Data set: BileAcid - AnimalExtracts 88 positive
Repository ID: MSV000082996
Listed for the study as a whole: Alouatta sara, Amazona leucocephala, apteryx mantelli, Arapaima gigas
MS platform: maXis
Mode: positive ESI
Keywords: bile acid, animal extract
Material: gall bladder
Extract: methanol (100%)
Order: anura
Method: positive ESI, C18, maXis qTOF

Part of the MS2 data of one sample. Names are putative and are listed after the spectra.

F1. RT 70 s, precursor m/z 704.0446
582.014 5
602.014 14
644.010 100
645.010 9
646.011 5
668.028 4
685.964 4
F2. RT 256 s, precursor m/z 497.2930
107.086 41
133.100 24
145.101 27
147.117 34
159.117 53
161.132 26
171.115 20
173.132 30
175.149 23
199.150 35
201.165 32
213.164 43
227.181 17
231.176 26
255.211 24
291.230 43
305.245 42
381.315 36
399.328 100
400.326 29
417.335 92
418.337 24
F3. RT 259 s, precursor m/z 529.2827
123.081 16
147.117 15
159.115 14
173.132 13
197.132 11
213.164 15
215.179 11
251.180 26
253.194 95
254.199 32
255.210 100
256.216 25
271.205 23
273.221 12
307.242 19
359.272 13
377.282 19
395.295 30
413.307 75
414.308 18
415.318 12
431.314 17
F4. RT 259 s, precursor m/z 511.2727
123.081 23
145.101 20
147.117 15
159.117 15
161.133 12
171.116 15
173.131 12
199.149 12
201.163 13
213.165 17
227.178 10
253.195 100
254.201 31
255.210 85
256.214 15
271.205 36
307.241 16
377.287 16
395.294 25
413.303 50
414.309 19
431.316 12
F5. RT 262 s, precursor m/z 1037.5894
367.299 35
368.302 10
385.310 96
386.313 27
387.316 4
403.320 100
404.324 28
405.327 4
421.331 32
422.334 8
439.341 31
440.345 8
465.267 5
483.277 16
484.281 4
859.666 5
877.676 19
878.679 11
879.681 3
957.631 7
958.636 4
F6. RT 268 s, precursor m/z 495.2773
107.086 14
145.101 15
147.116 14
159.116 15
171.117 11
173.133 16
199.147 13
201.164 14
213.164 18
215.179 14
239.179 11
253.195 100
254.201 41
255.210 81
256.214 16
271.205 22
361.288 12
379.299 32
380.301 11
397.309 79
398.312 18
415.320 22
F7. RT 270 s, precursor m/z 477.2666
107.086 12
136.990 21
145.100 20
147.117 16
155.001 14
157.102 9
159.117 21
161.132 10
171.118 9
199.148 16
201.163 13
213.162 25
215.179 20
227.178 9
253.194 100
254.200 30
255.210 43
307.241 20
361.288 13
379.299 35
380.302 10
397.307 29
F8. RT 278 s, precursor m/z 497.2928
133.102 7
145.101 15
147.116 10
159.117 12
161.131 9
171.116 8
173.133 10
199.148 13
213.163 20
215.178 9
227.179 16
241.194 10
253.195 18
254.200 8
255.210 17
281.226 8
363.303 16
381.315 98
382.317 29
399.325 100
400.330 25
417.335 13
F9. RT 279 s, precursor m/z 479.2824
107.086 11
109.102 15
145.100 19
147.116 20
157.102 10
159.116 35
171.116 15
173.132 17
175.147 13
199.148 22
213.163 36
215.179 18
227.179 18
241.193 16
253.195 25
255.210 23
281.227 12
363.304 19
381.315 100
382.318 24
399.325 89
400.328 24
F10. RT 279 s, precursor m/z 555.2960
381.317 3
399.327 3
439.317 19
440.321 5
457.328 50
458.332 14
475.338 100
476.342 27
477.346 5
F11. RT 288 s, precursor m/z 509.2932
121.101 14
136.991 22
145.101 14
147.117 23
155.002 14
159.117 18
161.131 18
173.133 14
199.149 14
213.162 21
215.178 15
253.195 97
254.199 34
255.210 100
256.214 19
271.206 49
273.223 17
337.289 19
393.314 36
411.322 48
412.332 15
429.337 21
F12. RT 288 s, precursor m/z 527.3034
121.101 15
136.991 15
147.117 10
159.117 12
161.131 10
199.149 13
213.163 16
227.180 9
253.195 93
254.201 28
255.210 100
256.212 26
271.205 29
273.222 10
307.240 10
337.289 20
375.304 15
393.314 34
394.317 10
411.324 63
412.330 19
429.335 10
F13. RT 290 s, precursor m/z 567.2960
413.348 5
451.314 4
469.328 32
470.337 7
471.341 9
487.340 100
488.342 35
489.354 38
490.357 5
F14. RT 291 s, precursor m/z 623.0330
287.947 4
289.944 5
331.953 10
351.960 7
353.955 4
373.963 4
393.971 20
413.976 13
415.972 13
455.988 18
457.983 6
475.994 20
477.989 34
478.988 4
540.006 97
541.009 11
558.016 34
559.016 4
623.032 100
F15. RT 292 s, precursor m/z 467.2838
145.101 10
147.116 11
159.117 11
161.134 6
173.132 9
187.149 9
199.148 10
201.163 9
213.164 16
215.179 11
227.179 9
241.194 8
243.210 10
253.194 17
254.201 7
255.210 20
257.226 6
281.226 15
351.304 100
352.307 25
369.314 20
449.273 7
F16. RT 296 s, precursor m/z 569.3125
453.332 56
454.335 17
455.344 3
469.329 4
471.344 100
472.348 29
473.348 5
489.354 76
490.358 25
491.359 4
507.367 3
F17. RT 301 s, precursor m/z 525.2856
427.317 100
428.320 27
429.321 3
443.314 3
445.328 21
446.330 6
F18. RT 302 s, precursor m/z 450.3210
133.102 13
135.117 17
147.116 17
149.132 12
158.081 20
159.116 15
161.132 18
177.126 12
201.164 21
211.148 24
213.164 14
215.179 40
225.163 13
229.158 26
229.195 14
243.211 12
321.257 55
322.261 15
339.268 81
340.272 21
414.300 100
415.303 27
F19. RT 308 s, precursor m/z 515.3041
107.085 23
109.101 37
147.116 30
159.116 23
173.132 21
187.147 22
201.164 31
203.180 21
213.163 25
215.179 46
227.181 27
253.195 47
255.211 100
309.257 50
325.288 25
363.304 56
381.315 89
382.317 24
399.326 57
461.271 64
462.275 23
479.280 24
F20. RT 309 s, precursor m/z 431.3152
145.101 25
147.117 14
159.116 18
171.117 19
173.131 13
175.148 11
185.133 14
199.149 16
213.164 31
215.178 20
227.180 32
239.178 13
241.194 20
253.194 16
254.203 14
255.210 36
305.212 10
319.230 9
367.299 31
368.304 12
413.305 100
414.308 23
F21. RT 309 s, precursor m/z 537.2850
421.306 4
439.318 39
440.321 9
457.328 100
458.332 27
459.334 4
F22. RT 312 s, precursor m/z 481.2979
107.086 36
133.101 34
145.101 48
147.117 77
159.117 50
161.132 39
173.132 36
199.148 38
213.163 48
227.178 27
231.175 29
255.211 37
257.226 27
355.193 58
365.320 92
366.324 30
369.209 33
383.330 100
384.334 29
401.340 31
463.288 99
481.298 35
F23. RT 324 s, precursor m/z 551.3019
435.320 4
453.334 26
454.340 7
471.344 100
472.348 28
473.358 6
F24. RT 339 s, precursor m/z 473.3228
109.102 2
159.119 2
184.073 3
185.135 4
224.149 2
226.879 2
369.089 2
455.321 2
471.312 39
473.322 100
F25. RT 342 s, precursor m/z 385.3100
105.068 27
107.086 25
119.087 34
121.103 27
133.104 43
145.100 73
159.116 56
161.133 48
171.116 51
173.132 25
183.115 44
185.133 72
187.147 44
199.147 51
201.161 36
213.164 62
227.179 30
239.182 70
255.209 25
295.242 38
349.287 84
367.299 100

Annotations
F1 (704.0446): Formula only (level 4): C19H21ClF3N3O20, [M+H]+.
Annotated peaks: 644.010 = C18H18ClF3NO19+ loss of CH4N2O
F2 (497.2930): CARP toxin, C27H48O8S, [M+H-2H2O]+, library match (level 2). SMILES CC(CCCC(CO)COS(=O)(=O)O)C1CCC2C3C(O)CC4CC(O)CCC4(C)C3CC(O)C12C. Compound class: Lipids and lipid-like molecules / Steroids and steroid derivatives.
Annotated peaks: 107.086 = C8H11+; 133.100 = C10H13+; 145.101 = C11H13+; 147.117 = C11H15+; 159.117 = C12H15+; 161.132 = C12H17+; 173.132 = C13H17+; 175.149 = C13H19+; 213.164 = C16H21+; 231.176 = C13H27OS+; 417.335 = C27H45O3+ loss of SO3
F3 (529.2827): The ion is C27H45O8S+. Class: Steroids and steroid derivatives. Confidence 0.98.
Annotated peaks: 123.081 = C8H11O+; 147.117 = C11H15+; 173.132 = C13H17+; 197.132 = C15H17+; 213.164 = C16H21+; 215.179 = C16H23+; 253.194 = C19H25+; 255.210 = C19H27+; 271.205 = C19H27O+; 273.221 = C19H29O+; 413.307 = C24H45O3S+; 431.314 = C27H43O4+ loss of H2O4S
F4 (511.2727): The ion is C27H43O7S+. Class: Steroids and steroid derivatives.
Annotated peaks: 123.081 = C8H11O+; 145.101 = C11H13+; 147.117 = C11H15+; 159.117 = C12H15+; 161.133 = C12H17+; 171.116 = C13H15+; 199.149 = C15H19+; 201.163 = C15H21+; 253.195 = C19H25+; 255.210 = C19H27+; 271.205 = C19H27O+; 307.241 = C23H31+; 377.287 = C24H41OS+; 413.303 = C27H41O3+ loss of H2O4S; 431.316 = C27H43O4+ loss of SO3
F5 (1037.5894): The ion is C52H93O16S2+. Class: Steroids and steroid derivatives.
Annotated peaks: 367.299 = C26H39O+; 385.310 = C26H41O2+; 403.320 = C26H43O3+; 421.331 = C26H45O4+; 483.277 = C26H43O6S+; 957.631 = C52H93O13S+ loss of SO3
F6 (495.2773): The ion is C27H43O6S+. Class: Steroids and steroid derivatives.
Annotated peaks: 107.086 = C8H11+; 145.101 = C11H13+; 147.116 = C11H15+; 159.116 = C12H15+; 171.117 = C13H15+; 173.133 = C13H17+; 199.147 = C15H19+; 201.164 = C15H21+; 213.164 = C16H21+; 215.179 = C16H23+; 239.179 = C18H23+; 253.195 = C19H25+; 255.210 = C19H27+; 271.205 = C19H27O+; 397.309 = C27H41O2+ loss of H2O4S; 415.320 = C27H43O3+ loss of SO3
F7 (477.2666): The ion is C27H41O5S+. Another ion of the same compound would help confirm this. Confidence 0.91.
Annotated peaks: 107.086 = C8H11+; 136.990 = C3H5O4S+; 145.100 = C11H13+; 147.117 = C11H15+; 155.001 = C3H7O5S+; 159.117 = C12H15+; 161.132 = C12H17+; 199.148 = C15H19+; 201.163 = C15H21+; 215.179 = C16H23+; 227.178 = C17H23+; 253.194 = C19H25+; 255.210 = C19H27+; 307.241 = C23H31+; 379.299 = C27H39O+ loss of H2O4S
F8 (497.2928): The ion is C27H45O6S+. Class: Steroids and steroid derivatives. Confidence 1.00.
Annotated peaks: 133.102 = C10H13+; 145.101 = C11H13+; 147.116 = C11H15+; 159.117 = C12H15+; 161.131 = C12H17+; 171.116 = C13H15+; 173.133 = C13H17+; 199.148 = C15H19+; 213.163 = C16H21+; 215.178 = C16H23+; 227.179 = C17H23+; 241.194 = C18H25+; 253.195 = C19H25+; 255.210 = C19H27+; 281.226 = C21H29+; 399.325 = C27H43O2+ loss of H2O4S; 417.335 = C27H45O3+ loss of SO3
F9 (479.2824): The ion is C27H43O5S+. Class: Steroids and steroid derivatives. Confidence 0.97.
Annotated peaks: 107.086 = C8H11+; 109.102 = C8H13+; 145.100 = C11H13+; 147.116 = C11H15+; 159.116 = C12H15+; 171.116 = C13H15+; 173.132 = C13H17+; 175.147 = C13H19+; 199.148 = C15H19+; 213.163 = C16H21+; 215.179 = C16H23+; 227.179 = C17H23+; 253.195 = C19H25+; 255.210 = C19H27+; 381.315 = C27H41O+ loss of H2O4S; 399.325 = C27H43O2+ loss of SO3
F10 (555.2960): The ion is C27H48NaO8S+. Class: Steroids and steroid derivatives. Confidence 1.00.
Annotated peaks: 457.328 = C27H46NaO4+ loss of H2O4S; 475.338 = C27H48NaO5+ loss of SO3
F11 (509.2932): The ion is C28H45O6S+. Class: Steroids and steroid derivatives. Confidence 0.96.
Annotated peaks: 121.101 = C9H13+; 136.991 = C3H5O4S+; 145.101 = C11H13+; 147.117 = C11H15+; 159.117 = C12H15+; 161.131 = C12H17+; 215.178 = C16H23+; 253.195 = C19H25+; 255.210 = C19H27+; 271.206 = C19H27O+; 337.289 = C25H37+; 412.332 = C28H44O2+•; 429.337 = C28H45O3+ loss of SO3
F12 (527.3034): The ion is C28H47O7S+. Class: Steroids and steroid derivatives. Confidence 0.98.
Annotated peaks: 121.101 = C9H13+; 147.117 = C11H15+; 159.117 = C12H15+; 199.149 = C15H19+; 213.163 = C16H21+; 253.195 = C19H25+; 255.210 = C19H27+; 271.205 = C19H27O+; 337.289 = C25H37+; 429.335 = C28H45O3+ loss of H2O4S
F13 (567.2960): Likely formula C28H48O8S ([M+Na]+, ion C28H48NaO8S+). Class: Steroids and steroid derivatives.
Annotated peaks: 469.328 = C28H46NaO4+ loss of H2O4S; 487.340 = C28H48NaO5+ loss of SO3
F14 (623.0330): Not annotated.
F15 (467.2838): Level 3: related to the [M+H-2H2O]+ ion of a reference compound, CC(CCCC(C)(O)COS(=O)(=O)O)C1CCC2C3C(O)CC4CC(O)CCC4(C)C3CC(O)C12C, with -CH2O (-30.0106 Da). That gives C26H43O5S+. The link is tentative.
Annotated peaks: 145.101 = C11H13+; 147.116 = C11H15+; 159.117 = C12H15+; 173.132 = C13H17+; 187.149 = C14H19+; 199.148 = C15H19+; 201.163 = C15H21+; 213.164 = C16H21+; 215.179 = C16H23+; 227.179 = C17H23+; 241.194 = C18H25+; 243.210 = C18H27+; 253.194 = C19H25+; 255.210 = C19H27+; 257.226 = C19H29+; 281.226 = C21H29+; 369.314 = C26H41O+ loss of H2O4S; 449.273 = C26H41O4S+ loss of H2O
F16 (569.3125): Likely formula C28H50O8S ([M+Na]+, ion C28H50NaO8S+). Class: Steroids and steroid derivatives.
Annotated peaks: 471.344 = C28H48NaO4+ loss of H2O4S; 489.354 = C28H50NaO5+ loss of SO3
F17 (525.2856): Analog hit: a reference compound | CC(CCC(CCO)OS(=O)(=O)O)C1CCC2C3C(O)CC4CC(O)CCC4(C)C3CC(O)C12C | [M+Na]+ | delta -15.9949 | -O. So [M+Na]+ of C26H46O7S. Reads as one oxygen fewer (a deoxy form). Treat the relationship as a lead only.
Annotated peaks: 427.317 = C26H44NaO3+ loss of H2O4S; 443.314 = C26H44NaO4+ loss of H2O3S; 445.328 = C26H46NaO4+ loss of SO3
F18 (450.3210): The ion is C26H44NO5+. Class: Steroids and steroid derivatives. Possibly formed in the source.
Annotated peaks: 133.102 = C10H13+; 135.117 = C10H15+; 147.116 = C11H15+; 149.132 = C11H17+; 158.081 = C7H12NO3+; 159.116 = C12H15+; 161.132 = C12H17+; 177.126 = C12H17O+; 201.164 = C15H21+; 211.148 = C16H19+; 213.164 = C16H21+; 215.179 = C16H23+; 225.163 = C17H21+; 229.158 = C16H21O+; 229.195 = C17H25+; 243.211 = C18H27+; 321.257 = C24H33+; 339.268 = C24H35O+; 414.300 = C26H40NO3+ loss of 2 H2O
F19 (515.3041): The ion is C27H47O7S+. Class: Steroids and steroid derivatives.
Annotated peaks: 107.085 = C8H11+; 109.101 = C8H13+; 147.116 = C11H15+; 159.116 = C12H15+; 173.132 = C13H17+; 187.147 = C14H19+; 201.164 = C15H21+; 203.180 = C15H23+; 213.163 = C16H21+; 215.179 = C16H23+; 253.195 = C19H25+; 255.211 = C19H27+; 325.288 = C24H37+; 461.271 = C27H41O4S+ loss of 3 H2O
F20 (431.3152): The ion is C27H43O4+. Class: Steroids and steroid derivatives.
Annotated peaks: 145.101 = C11H13+; 147.117 = C11H15+; 159.116 = C12H15+; 171.117 = C13H15+; 175.148 = C13H19+; 185.133 = C14H17+; 199.149 = C15H19+; 215.178 = C16H23+; 227.180 = C17H23+; 253.194 = C19H25+; 254.203 = C19H26+•; 255.210 = C19H27+; 305.212 = C19H29O3+; 367.299 = C26H39O+ loss of CH2O2 + H2O; 413.305 = C27H41O3+ loss of H2O
F21 (537.2850): Likely formula C27H46O7S ([M+Na]+, ion C27H46NaO7S+). Class: Steroids and steroid derivatives.
Annotated peaks: 439.318 = C27H44NaO3+ loss of H2O4S; 457.328 = C27H46NaO4+ loss of SO3
F22 (481.2979): Level 3: related to the [M+H-2H2O]+ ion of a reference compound, CC(CCCC(C)(O)COS(=O)(=O)O)C1CCC2C3C(O)CC4CC(O)CCC4(C)C3CC(O)C12C, with -O (-15.9949 Da). Ion formula C27H45O5S+. The scaffold is a hypothesis.
Annotated peaks: 107.086 = C8H11+; 133.101 = C10H13+; 145.101 = C11H13+; 147.117 = C11H15+; 159.117 = C12H15+; 161.132 = C12H17+; 173.132 = C13H17+; 199.148 = C15H19+; 213.163 = C16H21+; 227.178 = C17H23+; 255.211 = C19H27+; 257.226 = C19H29+; 383.330 = C27H43O+ loss of H2O4S; 401.340 = C27H45O2+ loss of SO3; 463.288 = C27H43O4S+ loss of H2O; 481.298 = C27H45O5S+ (precursor)
F23 (551.3019): Likely formula C28H48O7S ([M+Na]+, ion C28H48NaO7S+). Class: Steroids and steroid derivatives. Confidence 0.98.
Annotated peaks: 453.334 = C28H46NaO3+ loss of H2O4S; 471.344 = C28H48NaO4+ loss of SO3
F24 (473.3228): Not annotated.
F25 (385.3100): The ion is C26H41O2+. Class: Steroids and steroid derivatives. Confidence 0.99.
Annotated peaks: 107.086 = C8H11+; 145.100 = C11H13+; 159.116 = C12H15+; 171.116 = C13H15+; 173.132 = C13H17+; 185.133 = C14H17+; 187.147 = C14H19+; 199.147 = C15H19+; 213.164 = C16H21+; 227.179 = C17H23+; 295.242 = C22H31+ loss of C4H10O2; 349.287 = C26H37+ loss of 2 H2O; 367.299 = C26H39O+ loss of H2O
Chance of each structure for C26H44O4 [M+H-2H2O]+: CCC(=O)CCC(C)C1CCC2C3C(O)CC4CC(O)CCC4(C)C3CC(O)C12C 0.42; CCC(=O)CCC(C)C1CCC2C3CC(O)C4CC(O)CCC4(C)C3CC(O)C12C 0.05; CC(=O)CCC(C)C1CCC2C3C(O)CC4(C)CC(O)CCC4(C)C3CC(O)C12C 0.04; CCC(=O)CCC(C)C1CCC2C3CC(O)C4(O)CC(O)CCC4(C)C3CCC12C (in silico) 0.03; not listed 0.46
